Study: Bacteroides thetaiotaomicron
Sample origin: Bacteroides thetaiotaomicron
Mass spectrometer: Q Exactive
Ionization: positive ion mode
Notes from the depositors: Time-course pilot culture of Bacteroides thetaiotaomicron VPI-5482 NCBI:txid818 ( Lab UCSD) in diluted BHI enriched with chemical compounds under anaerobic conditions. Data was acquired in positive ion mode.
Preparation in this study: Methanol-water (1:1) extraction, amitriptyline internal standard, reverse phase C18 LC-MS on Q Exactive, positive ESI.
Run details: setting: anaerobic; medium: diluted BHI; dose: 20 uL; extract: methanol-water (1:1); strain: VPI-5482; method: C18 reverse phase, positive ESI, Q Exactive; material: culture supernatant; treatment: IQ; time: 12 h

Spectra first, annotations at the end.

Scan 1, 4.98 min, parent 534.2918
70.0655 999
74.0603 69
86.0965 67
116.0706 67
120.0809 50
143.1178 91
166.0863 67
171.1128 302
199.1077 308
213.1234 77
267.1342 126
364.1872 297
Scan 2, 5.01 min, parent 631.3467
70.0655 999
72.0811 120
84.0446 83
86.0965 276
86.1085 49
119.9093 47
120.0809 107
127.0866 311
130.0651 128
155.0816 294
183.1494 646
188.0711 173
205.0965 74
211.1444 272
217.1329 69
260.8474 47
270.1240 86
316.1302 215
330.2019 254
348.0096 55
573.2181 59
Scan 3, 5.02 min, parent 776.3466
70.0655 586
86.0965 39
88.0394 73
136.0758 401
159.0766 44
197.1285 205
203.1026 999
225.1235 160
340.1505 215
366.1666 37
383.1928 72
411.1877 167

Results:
1 (534.2918): Likely formula C26H39N5O7 ([M+H]+, ion C26H40N5O7+). Likely class: Polypeptides.
Peaks: 70.0655 = C4H8N+; 74.0603 = C3H8NO+; 86.0965 = C5H12N+; 116.0706 = C5H10NO2+; 120.0809 = C8H10N+; 143.1178 = C7H15N2O+; 166.0863 = C9H12NO2+; 171.1128 = C8H15N2O2+; 199.1077 = C9H15N2O3+; 213.1234 = C10H17N2O3+; 267.1342 = C13H19N2O4+; 364.1872 = C18H26N3O5+
2 (631.3467): Likely formula C31H46N6O8 ([M+H]+, ion C31H47N6O8+). Likely class: Polypeptides.
Peaks: 70.0655 = C4H8N+; 72.0811 = C4H10N+; 84.0446 = C4H6NO+; 86.0965 = C5H12N+; 120.0809 = C8H10N+; 127.0866 = C6H11N2O+; 130.0651 = C9H8N+; 155.0816 = C7H11N2O2+; 183.1494 = C10H19N2O+; 188.0711 = C11H10NO2+; 205.0965 = C11H13N2O2+; 211.1444 = C11H19N2O2+; 217.1329 = C13H17N2O+; 270.1240 = C15H16N3O2+; 316.1302 = C16H18N3O4+; 330.2019 = C15H28N3O5+
Possible structures for C31H46N6O8 [M+H]+ (probability): CC(C)CC(NC(=O)C1CCCN1C(=O)C(Cc1ccccc1)NC(=O)C1CCCN1C(=O)CN)C(=O)NC(C(=O)O)C(C)O (in silico): 0.06; CCC(C)C(NC(=O)C1CCCN1C(=O)C(Cc1ccccc1)NC(=O)C1CCCN1C(=O)CN)C(=O)NC(C(=O)O)C(C)O (in silico): 0.04; not listed: 0.90
3 (776.3466): Composition C35H50N7O13+; not identified further. Likely class: Polypeptides.
Peaks: 70.0655 = C4H8N+; 88.0394 = C3H6NO2+; 136.0758 = C8H10NO+; 159.0766 = C6H11N2O3+; 197.1285 = C10H17N2O2+; 203.1026 = C8H15N2O4+; 225.1235 = C11H17N2O3+; 340.1505 = C15H22N3O6+; 383.1928 = C17H27N4O6+
